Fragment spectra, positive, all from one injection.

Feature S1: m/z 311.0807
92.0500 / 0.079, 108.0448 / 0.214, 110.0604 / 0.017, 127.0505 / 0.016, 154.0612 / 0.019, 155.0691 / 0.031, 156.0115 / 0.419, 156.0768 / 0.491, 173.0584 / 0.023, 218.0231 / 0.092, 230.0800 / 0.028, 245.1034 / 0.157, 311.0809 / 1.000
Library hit: Sulfadimethoxine; C12H14N4O4S; [M+H]+; COc1cc(NS(=O)(=O)c2ccc(N)cc2)nc(OC)n1. Compound class: Benzenoids / Benzene and substituted derivatives. Elutes at 4.7 min.
Peak formulas, by exact mass: 92.0500: C6H6N+ (*c1ccc(N)cc1) | 108.0448: C6H6NO+ | 110.0604: C6H8NO+ | 127.0505: C5H7N2O2+ | 154.0612: C6H8N3O2+ (*Nc1cc(OC)nc(OC)n1) | 156.0115: C6H6NO2S+ (*S(=O)(=O)c1ccc(N)cc1) | 156.0768: C6H10N3O2+ (*Nc1cc(OC)nc(OC)n1) | 218.0231: C6H8N3O4S+ (*S(=O)(=O)Nc1cc(OC)nc(OC)n1) | 245.1034: C12H13N4O2+ loss of H2O2S | 311.0809: C12H15N4O4S+ precursor

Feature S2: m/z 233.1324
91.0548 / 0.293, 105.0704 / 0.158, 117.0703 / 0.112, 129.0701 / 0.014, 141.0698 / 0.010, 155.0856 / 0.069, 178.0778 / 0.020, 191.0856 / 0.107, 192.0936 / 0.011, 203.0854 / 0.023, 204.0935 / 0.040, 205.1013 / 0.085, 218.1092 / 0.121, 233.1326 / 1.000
Ion formula C18H17+; adduct and structure open. Elutes at 4.8 min.
Peak formulas, by exact mass: 91.0548: C7H7+ | 105.0704: C8H9+ | 117.0703: C9H9+ | 129.0701: C10H9+ | 155.0856: C12H11+ loss of C6H6 | 191.0856: C15H11+ loss of C3H6 | 203.0854: C16H11+ loss of C2H6 | 204.0935: C16H12+• | 205.1013: C16H13+ loss of C2H4 | 218.1092: C17H14+• | 233.1326: C18H17+ precursor

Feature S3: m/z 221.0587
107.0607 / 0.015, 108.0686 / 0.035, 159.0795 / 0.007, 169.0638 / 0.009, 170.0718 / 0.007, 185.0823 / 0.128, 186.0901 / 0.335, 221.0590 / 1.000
Ion C10H10ClN4+, likely [M+H]+ of C10H9ClN4; structure open. Elutes at 3.7 min.
Ranked candidates for C10H9ClN4 [M+H]+: 0.15 4-N-(6-chloropyridazin-3-yl)benzene-1,4-diamine, Nc1ccc(Nc2ccc(Cl)nn2)cc1 | 0.04 4-N-(5-chloropyrimidin-2-yl)benzene-1,4-diamine, Nc1ccc(Nc2ncc(Cl)cn2)cc1 | 0.03 Nc1ccc(Nc2nccc(Cl)n2)cc1 (in silico) | 0.78 something else
Peak formulas, by exact mass: 107.0607: C6H7N2+ | 108.0686: C6H8N2+• | 185.0823: C10H9N4+ loss of HCl | 186.0901: C10H10N4+• | 221.0590: C10H10ClN4+ precursor

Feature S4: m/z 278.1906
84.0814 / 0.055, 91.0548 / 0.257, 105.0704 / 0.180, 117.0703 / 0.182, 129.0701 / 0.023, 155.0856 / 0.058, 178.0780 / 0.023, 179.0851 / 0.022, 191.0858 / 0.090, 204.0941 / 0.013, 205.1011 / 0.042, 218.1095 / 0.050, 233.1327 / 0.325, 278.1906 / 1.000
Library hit: Amitriptyline; C20H23N; [M+H]+; CN(C)CCC=C1c2ccccc2CCc2ccccc21. Belongs to Dibenzocycloheptenes. Elutes at 5.7 min.
Peak formulas, by exact mass: 84.0814: C5H10N+ | 91.0548: C7H7+ benzyl/tropylium | 105.0704: C8H9+ | 117.0703: C9H9+ | 129.0701: C10H9+ | 155.0856: C12H11+ | 179.0851: C14H11+ loss of C6H13N | 191.0858: C15H11+ loss of C5H13N | 205.1011: C16H13+ (*C=C1c2ccccc2CCc2ccccc21) | 218.1095: C17H14+• | 233.1327: C18H17+ loss of C2H7N | 278.1906: C20H24N+ precursor

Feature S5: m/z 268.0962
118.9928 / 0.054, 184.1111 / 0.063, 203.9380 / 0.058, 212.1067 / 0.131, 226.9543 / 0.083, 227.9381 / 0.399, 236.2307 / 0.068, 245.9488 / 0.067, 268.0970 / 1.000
No confident match or formula. Elutes at 4.6 min.

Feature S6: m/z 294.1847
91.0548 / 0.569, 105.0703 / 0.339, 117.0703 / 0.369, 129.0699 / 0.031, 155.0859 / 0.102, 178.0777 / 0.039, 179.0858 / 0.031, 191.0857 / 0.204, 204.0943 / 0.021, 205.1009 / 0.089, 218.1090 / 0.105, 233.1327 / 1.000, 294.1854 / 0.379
Ion formula C20H24NO+; adduct and structure open. Likely class: Dibenzocycloheptenes. Elutes at 4.9 min.
Peak formulas, by exact mass: 91.0548: C7H7+ | 105.0703: C8H9+ | 117.0703: C9H9+ | 155.0859: C12H11+ | 191.0857: C15H11+ | 205.1009: C16H13+ loss of C4H11NO | 218.1090: C17H14+• | 233.1327: C18H17+ loss of C2H7NO | 294.1854: C20H24NO+ precursor

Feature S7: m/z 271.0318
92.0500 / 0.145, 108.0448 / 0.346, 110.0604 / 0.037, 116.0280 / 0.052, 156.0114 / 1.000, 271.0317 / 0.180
Putatively sulfamethizole (C9H10N4O2S2, [M+H]+): Cc1nnc(NS(=O)(=O)c2ccc(N)cc2)s1. Compound class: Benzene and substituted derivatives. Elutes at 3.2 min.
Peak formulas, by exact mass: 92.0500: C6H6N+ (*c1ccc(N)cc1) | 108.0448: C6H6NO+ | 110.0604: C6H8NO+ | 116.0280: C3H6N3S+ | 156.0114: C6H6NO2S+ (*S(=O)(=O)c1ccc(N)cc1) | 271.0317: C9H11N4O2S2+ precursor

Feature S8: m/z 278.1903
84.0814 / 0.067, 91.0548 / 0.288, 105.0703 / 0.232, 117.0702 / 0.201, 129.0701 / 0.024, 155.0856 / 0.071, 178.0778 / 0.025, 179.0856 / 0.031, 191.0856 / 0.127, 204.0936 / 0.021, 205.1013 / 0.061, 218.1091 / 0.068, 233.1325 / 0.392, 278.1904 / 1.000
Putatively Amitriptyline (C20H23N, [M+H]+): c1cccc2c1CCc1ccccc1C2=CCCN(C)C. Compound class: Dibenzocycloheptenes. Elutes at 5.0 min.
Peak formulas, by exact mass: 84.0814: C5H10N+ | 91.0548: C7H7+ benzyl/tropylium | 105.0703: C8H9+ | 117.0702: C9H9+ | 129.0701: C10H9+ | 155.0856: C12H11+ | 179.0856: C14H11+ loss of C6H13N | 191.0856: C15H11+ loss of C5H13N | 205.1013: C16H13+ (*C=C1c2ccccc2CCc2ccccc21) | 218.1091: C17H14+• | 233.1325: C18H17+ loss of C2H7N | 278.1904: C20H24N+ precursor

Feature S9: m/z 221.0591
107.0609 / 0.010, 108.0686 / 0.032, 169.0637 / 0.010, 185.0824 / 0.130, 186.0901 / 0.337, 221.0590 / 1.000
Ion C10H10ClN4+, likely [M+H]+ of C10H9ClN4; structure open. Elutes at 0.9 min.
Ranked candidates for C10H9ClN4 [M+H]+: 0.20 4-N-(6-chloropyridazin-3-yl)benzene-1,4-diamine, Nc1ccc(Nc2ccc(Cl)nn2)cc1 | 0.04 4-N-(5-chloropyrimidin-2-yl)benzene-1,4-diamine, Nc1ccc(Nc2ncc(Cl)cn2)cc1 | 0.03 Nc1ccc(Nc2nccc(Cl)n2)cc1 (in silico) | 0.73 something else
Peak formulas, by exact mass: 185.0824: C10H9N4+ loss of HCl | 186.0901: C10H10N4+• | 221.0590: C10H10ClN4+ precursor

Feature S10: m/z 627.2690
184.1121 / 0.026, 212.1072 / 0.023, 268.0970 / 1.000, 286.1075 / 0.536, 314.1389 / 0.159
Ion formula C36H39N2O8+; adduct and structure open. Likely class: Coumarins and derivatives. Elutes at 6.4 min.
Ranked candidates for C18H19NO4 [2M+H]+: 0.30 Coumarin 314, CCOC(=O)c1cc2cc3c4c(c2oc1=O)CCCN4CCC3 | 0.70 something else
Peak formulas, by exact mass: 268.0970: C16H14NO3+ | 286.1075: C16H16NO4+ | 314.1389: C18H20NO4+

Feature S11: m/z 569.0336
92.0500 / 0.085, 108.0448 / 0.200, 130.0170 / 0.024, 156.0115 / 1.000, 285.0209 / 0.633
Ion formula C20H19Cl2N8O4S2+; adduct and structure open. Likely class: Benzene and substituted derivatives. Elutes at 3.7 min.
Peak formulas, by exact mass: 92.0500: C6H6N+ | 108.0448: C6H6NO+

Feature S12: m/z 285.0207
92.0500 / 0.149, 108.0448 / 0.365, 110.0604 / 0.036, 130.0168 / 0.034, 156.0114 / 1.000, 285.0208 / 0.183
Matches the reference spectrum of Sulfachloropyridazine. Formula C10H9ClN4O2S, ion [M+H]+, structure c1cc(N)ccc1S(=O)(=O)Nc1ccc(Cl)nn1. (Benzenoids / Benzene and substituted derivatives). Elutes at 3.7 min.
Peak formulas, by exact mass: 92.0500: C6H6N+ (*c1ccc(N)cc1) | 108.0448: C6H6NO+ | 110.0604: C6H8NO+ | 130.0168: C4H5ClN3+ (*Nc1ccc(Cl)nn1) | 156.0114: C6H6NO2S+ (*S(=O)(=O)c1ccc(N)cc1) | 285.0208: C10H10ClN4O2S+ precursor

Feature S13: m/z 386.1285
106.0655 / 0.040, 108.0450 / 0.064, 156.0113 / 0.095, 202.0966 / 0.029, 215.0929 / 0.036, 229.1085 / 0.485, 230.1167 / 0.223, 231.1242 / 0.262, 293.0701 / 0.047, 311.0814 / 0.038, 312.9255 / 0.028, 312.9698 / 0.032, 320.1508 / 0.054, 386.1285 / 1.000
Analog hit: Sulfapyrazole | Cc1cc(NS(=O)(=O)c2ccc(N)cc2)n(-c2ccccc2)n1 | [M+H]+ | delta +57.0215 | +C2H3NO. So [M+H]+ of C18H19N5O3S. The scaffold is a hypothesis. Elutes at 6.3 min.
Peak formulas, by exact mass: 106.0655: C7H8N+ | 108.0450: C6H6NO+ | 156.0113: C6H6NO2S+ | 215.0929: C11H11N4O+ | 229.1085: C12H13N4O+ | 230.1167: C12H14N4O+• | 231.1242: C12H15N4O+ | 293.0701: C12H13N4O3S+ loss of C6H7N | 386.1285: C18H20N5O3S+ precursor

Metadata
Mass spectrometer: Q Exactive
Preparation in this study: Samples incubated with metal mix (500 uM or 1 mM iron) and analysed by LC-MS/MS on a Q Exactive.
Run type: pooled QC
Data set: 10142020 Fe binding compounds
Keywords: psychotria insularum, leaf extract, iron-binding, flavonol glycosides
MassIVE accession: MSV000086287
